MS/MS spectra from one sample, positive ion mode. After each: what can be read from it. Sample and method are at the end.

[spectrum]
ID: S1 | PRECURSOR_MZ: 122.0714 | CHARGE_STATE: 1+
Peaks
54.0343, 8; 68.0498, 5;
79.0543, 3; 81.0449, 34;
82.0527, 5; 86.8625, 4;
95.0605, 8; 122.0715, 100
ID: Ion formula C6H8N3+; adduct and structure open. Observed at 1219 s.
Peak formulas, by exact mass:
  54.0343: C3H4N+
  68.0498: C4H6N+
  81.0449: C4H5N2+
  95.0605: C5H7N2+
  122.0715: C6H8N3+ (precursor)

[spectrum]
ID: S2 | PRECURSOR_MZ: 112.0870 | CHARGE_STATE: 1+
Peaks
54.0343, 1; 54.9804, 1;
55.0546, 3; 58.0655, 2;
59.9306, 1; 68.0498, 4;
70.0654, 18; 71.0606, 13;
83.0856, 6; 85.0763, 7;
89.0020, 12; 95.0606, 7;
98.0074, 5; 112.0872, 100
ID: Ion formula C5H10N3+; adduct and structure open. Class: Azoles. Observed at 1219 s.
Peak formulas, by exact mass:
  54.0343: C3H4N+
  55.0546: C4H7+
  58.0655: C3H8N+
  68.0498: C4H6N+
  70.0654: C4H8N+
  71.0606: C3H7N2+
  85.0763: C4H9N2+
  95.0606: C5H7N2+
  112.0872: C5H10N3+ (precursor)

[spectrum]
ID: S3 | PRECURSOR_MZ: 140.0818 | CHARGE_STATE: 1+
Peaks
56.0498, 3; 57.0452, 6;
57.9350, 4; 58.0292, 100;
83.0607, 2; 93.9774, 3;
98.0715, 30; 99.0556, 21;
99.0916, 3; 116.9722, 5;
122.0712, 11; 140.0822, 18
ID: Ion formula C6H10N3O+; adduct and structure open. Observed at 1221 s.
Peak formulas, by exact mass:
  57.0452: C2H5N2+
  58.0292: C2H4NO+
  98.0715: C4H8N3+
  99.0556: C4H7N2O+
  122.0712: C6H8N3+
  140.0822: C6H10N3O+ (precursor)

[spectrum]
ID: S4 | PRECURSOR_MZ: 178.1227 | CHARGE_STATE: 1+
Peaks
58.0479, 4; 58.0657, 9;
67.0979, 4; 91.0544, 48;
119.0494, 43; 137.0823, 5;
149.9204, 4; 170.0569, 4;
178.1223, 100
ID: Ion formula C11H16NO+; adduct and structure open. Observed at 1222 s.
Peak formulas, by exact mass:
  58.0657: C3H8N+
  91.0544: C7H7+
  119.0494: C8H7O+
  178.1223: C11H16NO+ (precursor)
Candidates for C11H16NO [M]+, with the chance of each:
  trimethyl(phenacyl)azanium, C[N+](C)(C)CC(=O)c1ccccc1 45%
  (4-formylphenyl)methyl-trimethylazanium, C[N+](C)(C)Cc1ccc(C=O)cc1 7%
  trimethyl-(2-oxo-1-phenylethyl)azanium, C[N+](C)(C)C(C=O)c1ccccc1 4%
  something else 44%

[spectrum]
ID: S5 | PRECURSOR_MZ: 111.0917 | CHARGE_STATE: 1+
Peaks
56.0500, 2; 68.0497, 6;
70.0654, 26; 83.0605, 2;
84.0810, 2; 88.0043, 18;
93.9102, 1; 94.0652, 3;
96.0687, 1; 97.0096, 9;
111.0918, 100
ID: Ion formula C6H11N2+; adduct and structure open. Observed at 1223 s.
Peak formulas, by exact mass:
  56.0500: C3H6N+
  68.0497: C4H6N+
  70.0654: C4H8N+
  83.0605: C4H7N2+
  84.0810: C5H10N+
  94.0652: C6H8N+
  111.0918: C6H11N2+ (precursor)

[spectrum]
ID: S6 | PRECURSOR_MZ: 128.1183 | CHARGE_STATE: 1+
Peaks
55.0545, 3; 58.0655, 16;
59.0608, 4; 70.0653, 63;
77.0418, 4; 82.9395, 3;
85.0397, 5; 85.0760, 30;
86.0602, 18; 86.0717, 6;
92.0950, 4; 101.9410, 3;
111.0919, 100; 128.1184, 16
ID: C6H14N3+; most likely C6H13N3 as [M+H]+. No structure assigned. Observed at 1224 s.
Peak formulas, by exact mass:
  58.0655: C3H8N+
  59.0608: C2H7N2+
  70.0653: C4H8N+
  85.0760: C4H9N2+
  86.0717: C3H8N3+
  111.0919: C6H11N2+
  128.1184: C6H14N3+ (precursor)
Candidates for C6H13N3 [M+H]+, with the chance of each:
  2-(2-methyl-4,5-dihydroimidazol-1-yl)ethanamine, CC1=NCCN1CCN 23%
  (2-methyl-1,4,5,6-tetrahydropyrimidin-6-yl)methanamine, CC1=NCCC(CN)N1 6%
  2,6-dimethyl-1,4,5,6-tetrahydropyrimidin-4-amine, CC1=NC(N)CC(C)N1 4%
  something else 67%

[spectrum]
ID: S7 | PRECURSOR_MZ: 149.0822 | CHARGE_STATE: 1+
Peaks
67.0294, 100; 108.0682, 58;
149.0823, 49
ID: C7H9N4+; most likely C7H8N4 as [M+H]+. No structure assigned. Observed at 1226 s.
Peak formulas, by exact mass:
  67.0294: C3H3N2+
  108.0682: C6H8N2+•
  149.0823: C7H9N4+ (precursor)
Candidates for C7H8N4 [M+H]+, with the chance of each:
  (2,6-dimethylpyrimidin-4-yl)cyanamide, Cc1cc(NC#N)nc(C)n1 25%
  Cc1nc(C)nc(CC#N)n1 (in silico) 3%
  something else 72%

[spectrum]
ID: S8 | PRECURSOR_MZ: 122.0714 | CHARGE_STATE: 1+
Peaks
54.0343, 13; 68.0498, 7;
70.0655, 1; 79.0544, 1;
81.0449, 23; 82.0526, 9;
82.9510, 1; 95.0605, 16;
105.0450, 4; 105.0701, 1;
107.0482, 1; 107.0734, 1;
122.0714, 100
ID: Ion formula C6H8N3+; adduct and structure open. Observed at 1227 s.
Peak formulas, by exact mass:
  54.0343: C3H4N+
  68.0498: C4H6N+
  81.0449: C4H5N2+
  95.0605: C5H7N2+
  105.0450: C6H5N2+
  122.0714: C6H8N3+ (precursor)

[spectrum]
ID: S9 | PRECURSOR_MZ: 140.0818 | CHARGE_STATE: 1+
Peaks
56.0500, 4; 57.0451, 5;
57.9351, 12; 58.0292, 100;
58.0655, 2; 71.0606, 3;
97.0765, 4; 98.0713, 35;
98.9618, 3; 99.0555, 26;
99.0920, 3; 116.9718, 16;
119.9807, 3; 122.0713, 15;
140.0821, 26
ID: Ion formula C6H10N3O+; adduct and structure open. Observed at 1230 s.
Peak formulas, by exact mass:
  56.0500: C3H6N+
  57.0451: C2H5N2+
  58.0292: C2H4NO+
  98.0713: C4H8N3+
  99.0555: C4H7N2O+
  122.0713: C6H8N3+
  140.0821: C6H10N3O+ (precursor)

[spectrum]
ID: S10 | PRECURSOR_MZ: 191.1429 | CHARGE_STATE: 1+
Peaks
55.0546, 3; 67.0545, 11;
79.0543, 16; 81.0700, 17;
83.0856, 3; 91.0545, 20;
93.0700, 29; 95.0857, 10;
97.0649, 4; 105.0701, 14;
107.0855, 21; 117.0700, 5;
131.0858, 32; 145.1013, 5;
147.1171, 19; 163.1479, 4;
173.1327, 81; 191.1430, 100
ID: Ion formula C13H19O+; adduct and structure open. Observed at 1230 s.
Peak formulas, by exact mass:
  67.0545: C5H7+
  79.0543: C6H7+
  81.0700: C6H9+
  83.0856: C6H11+
  91.0545: C7H7+
  93.0700: C7H9+
  95.0857: C7H11+
  97.0649: C6H9O+
  105.0701: C8H9+
  107.0855: C8H11+
  117.0700: C9H9+
  131.0858: C10H11+
  145.1013: C11H13+
  147.1171: C11H15+
  163.1479: C12H19+
  173.1327: C13H17+
  191.1430: C13H19O+ (precursor)

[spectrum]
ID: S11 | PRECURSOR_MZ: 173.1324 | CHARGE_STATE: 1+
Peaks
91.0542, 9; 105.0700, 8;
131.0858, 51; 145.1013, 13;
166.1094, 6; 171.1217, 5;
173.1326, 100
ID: Ion formula C13H17+; adduct and structure open. Observed at 1230 s.
Peak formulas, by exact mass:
  91.0542: C7H7+
  105.0700: C8H9+
  131.0858: C10H11+
  145.1013: C11H13+
  173.1326: C13H17+ (precursor)

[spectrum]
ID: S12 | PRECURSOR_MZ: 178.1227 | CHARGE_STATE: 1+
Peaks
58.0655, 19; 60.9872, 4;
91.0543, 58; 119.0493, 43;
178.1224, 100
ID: C11H16NO+; most likely C11H15NO as [M+H]+. No structure assigned. Observed at 1231 s.
Peak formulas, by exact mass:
  58.0655: C3H8N+
  91.0543: C7H7+
  119.0493: C8H7O+
  178.1224: C11H16NO+ (precursor)

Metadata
Species: Camellia sinensis
Mass spectrometer: Thermo Q-Exactive Focus
Study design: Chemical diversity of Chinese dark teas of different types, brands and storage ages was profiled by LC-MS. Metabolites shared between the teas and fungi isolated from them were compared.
Time: 1 years storage
Material: dark tea leaves
Treatment: Pu-erh tea
Factory: China Tea (Yunnan) Tea Industry Co. Ltd Menghai Factory
Study: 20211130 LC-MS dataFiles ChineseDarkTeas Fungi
Keywords: Chinese dark teas, fungi
